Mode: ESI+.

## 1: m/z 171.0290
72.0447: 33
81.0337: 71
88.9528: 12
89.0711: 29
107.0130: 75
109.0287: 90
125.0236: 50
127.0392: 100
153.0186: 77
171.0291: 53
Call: C7H6O5, seen as [M+H]+. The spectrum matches Gallic acid, O=C(O)c1cc(O)c(O)c(O)c1 (MSI level 2). Observed at 264 s.
Annotated peaks: 171.0291: precursor | 153.0186: C7H5O4+ loss of H2O | 127.0392: C6H7O3+ loss of CO2 | 125.0236: C6H5O3+ loss of CH2O2 | 109.0287: C6H5O2+ loss of CH2O3 | 81.0337: C5H5O+ loss of C2H2O4

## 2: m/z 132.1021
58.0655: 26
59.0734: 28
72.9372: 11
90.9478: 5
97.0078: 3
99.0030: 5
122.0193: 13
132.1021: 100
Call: Ion formula C6H14NO2+; adduct and structure open. Observed at 87 s.
Structure candidates, most likely first: 37% Alanine betaine, CC(C(=O)[O-])[N+](C)(C)C as [M+H]+ | 5% Beta-alanine betaine, C[N+](C)(C)CCC(=O)[O-] as [M+H]+ | 5% (3-hydroxy-2-oxopropyl)-trimethylazanium, C[N+](C)(C)CC(=O)CO as [M]+ | 4% (1-hydroxy-2-oxopropyl)-trimethylazanium, CC(=O)C(O)[N+](C)(C)C as [M]+ | 49% not listed
Annotated peaks: 132.1021: precursor | 58.0655: C3H8N+ loss of C3H6O2

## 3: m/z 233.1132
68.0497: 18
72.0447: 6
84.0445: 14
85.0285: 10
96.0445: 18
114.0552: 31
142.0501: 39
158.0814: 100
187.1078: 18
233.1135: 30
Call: C9H17N2O5+; most likely C9H16N2O5 as [M+H]+. No structure assigned. Likely class: Carboxylic acids and derivatives. Observed at 135 s.
Annotated peaks: 233.1135: precursor | 187.1078: C8H15N2O3+ loss of CH2O2 | 158.0814: C7H12NO3+ loss of C2H5NO2 | 142.0501: C6H8NO3+ loss of C3H9NO2 | 114.0552: C5H8NO2+ | 96.0445: C5H6NO+ | 85.0285: C4H5O2+ | 84.0445: C4H6NO+ | 72.0447: C3H6NO+ | 68.0497: C4H6N+

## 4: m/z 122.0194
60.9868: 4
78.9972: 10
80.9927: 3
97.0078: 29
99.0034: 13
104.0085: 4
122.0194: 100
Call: Not annotated. Observed at 165 s.

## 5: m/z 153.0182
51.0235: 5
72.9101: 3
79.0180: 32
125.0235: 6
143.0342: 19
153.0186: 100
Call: Gallic acid, O=C(O)c1cc(O)c(O)c(O)c1; C7H6O5, [M+H-H2O]+. No standard was run. Observed at 271 s.
Structure candidates for C7H6O5 [M+H-H2O]+, most likely first: 90% Gallic acid, O=C(O)c1cc(O)c(O)c(O)c1 | 10% not listed
Annotated peaks: 153.0186: precursor | 125.0235: C6H5O3+ loss of CO | 79.0180: C5H3O+ loss of C2H2O3 | 51.0235: C4H3+

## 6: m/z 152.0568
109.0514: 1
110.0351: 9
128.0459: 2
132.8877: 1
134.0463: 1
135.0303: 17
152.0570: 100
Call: [M+H]+, C5H5N5O, Nc1nc(=O)c2[nH]cnc2[nH]1, guanine [level 2] Regioisomers cannot be ruled out by MS2. Observed at 91 s.
Annotated peaks: 152.0570: precursor | 135.0303: C5H3N4O+ loss of NH3 | 134.0463: C5H4N5+ loss of H2O | 110.0351: C4H4N3O+ loss of CH2N2 | 109.0514: C4H5N4+ loss of HNCO

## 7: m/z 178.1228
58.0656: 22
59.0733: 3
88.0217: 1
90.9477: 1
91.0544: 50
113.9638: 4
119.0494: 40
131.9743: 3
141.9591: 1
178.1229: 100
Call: Ion formula C11H16NO+; adduct and structure open. Observed at 143 s.
Structure candidates for C11H16NO [M]+, most likely first: 34% (3-formylphenyl)methyl-trimethylazanium, C[N+](C)(C)Cc1cccc(C=O)c1 | 27% (2-formylphenyl)methyl-trimethylazanium, C[N+](C)(C)Cc1ccccc1C=O | 16% trimethyl(phenacyl)azanium, C[N+](C)(C)CC(=O)c1ccccc1 | 4% (4-formylphenyl)methyl-trimethylazanium, C[N+](C)(C)Cc1ccc(C=O)cc1 | 19% not listed
Annotated peaks: 178.1229: precursor | 119.0494: C8H7O+ loss of C3H9N | 91.0544: C7H7+ loss of C4H9NO | 58.0656: C3H8N+

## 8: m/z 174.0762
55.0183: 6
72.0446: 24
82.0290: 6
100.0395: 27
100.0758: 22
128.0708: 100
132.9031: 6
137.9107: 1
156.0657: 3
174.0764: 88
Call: Ion formula C7H12NO4+; adduct and structure open. Observed at 171 s.
Annotated peaks: 174.0764: precursor | 128.0708: C6H10NO2+ loss of CH2O2 | 100.0758: C5H10NO+ loss of C2H2O3 | 100.0395: C4H6NO2+ loss of C3H6O2 | 82.0290: C4H4NO+ loss of C3H8O3 | 72.0446: C3H6NO+ | 55.0183: C3H3O+

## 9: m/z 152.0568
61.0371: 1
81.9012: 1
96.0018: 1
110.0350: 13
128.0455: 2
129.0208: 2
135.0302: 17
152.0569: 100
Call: Ion formula C5H6N5O+; adduct and structure open. Likely class: Imidazopyrimidines. Observed at 133 s.
Annotated peaks: 152.0569: precursor | 135.0302: C5H3N4O+ loss of NH3 | 110.0350: C4H4N3O+ loss of CH2N2

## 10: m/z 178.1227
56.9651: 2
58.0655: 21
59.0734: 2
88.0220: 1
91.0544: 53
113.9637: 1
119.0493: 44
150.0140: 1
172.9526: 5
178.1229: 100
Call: Ion formula C11H16NO+; adduct and structure open. Observed at 95 s.
Structure candidates for C11H16NO [M]+, most likely first: 34% (3-formylphenyl)methyl-trimethylazanium, C[N+](C)(C)Cc1cccc(C=O)c1 | 27% (2-formylphenyl)methyl-trimethylazanium, C[N+](C)(C)Cc1ccccc1C=O | 16% trimethyl(phenacyl)azanium, C[N+](C)(C)CC(=O)c1ccccc1 | 4% (4-formylphenyl)methyl-trimethylazanium, C[N+](C)(C)Cc1ccc(C=O)cc1 | 19% not listed
Annotated peaks: 178.1229: precursor | 119.0493: C8H7O+ loss of C3H9N | 91.0544: C7H7+ loss of C4H9NO | 58.0655: C3H8N+

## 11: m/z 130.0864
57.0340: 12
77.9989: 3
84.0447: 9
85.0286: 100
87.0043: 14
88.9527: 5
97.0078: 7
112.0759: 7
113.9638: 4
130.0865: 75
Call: Ion formula C6H12NO2+; adduct and structure open. Observed at 274 s.
Annotated peaks: 130.0865: precursor | 112.0759: C6H10NO+ loss of H2O | 85.0286: C4H5O2+ loss of C2H7N | 84.0447: C4H6NO+ loss of C2H6O | 57.0340: C3H5O+ loss of C3H7NO

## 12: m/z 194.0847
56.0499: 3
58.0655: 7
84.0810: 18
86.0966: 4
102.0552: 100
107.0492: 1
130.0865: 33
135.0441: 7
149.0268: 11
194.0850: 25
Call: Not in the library, but it fragments like Methionine sulfoxide (C[S+]([O-])CCC(N)C(=O)O) offset by +28.0313 = +C2H4. That gives C7H15NO3S ([M+H]+). The link is tentative. Observed at 87 s.
Annotated peaks: 194.0850: precursor | 149.0268: C5H9O3S+ loss of C2H7N | 130.0865: C6H12NO2+ loss of CH4OS | 107.0492: C7H7O+ loss of H9NO2S | 102.0552: C4H8NO2+ loss of C3H8OS | 86.0966: C5H12N+ | 84.0810: C5H10N+ | 58.0655: C3H8N+ | 56.0499: C3H6N+

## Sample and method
Organism: Camellia sinensis
Mass spectrometer: Thermo Q-Exactive Focus
Run details: time: 4 years storage; treatment: Liubao tea; material: dark tea leaves; factory: Guangxi Zhuang Autonomous Region Wu Zhou Tea Factory
Project: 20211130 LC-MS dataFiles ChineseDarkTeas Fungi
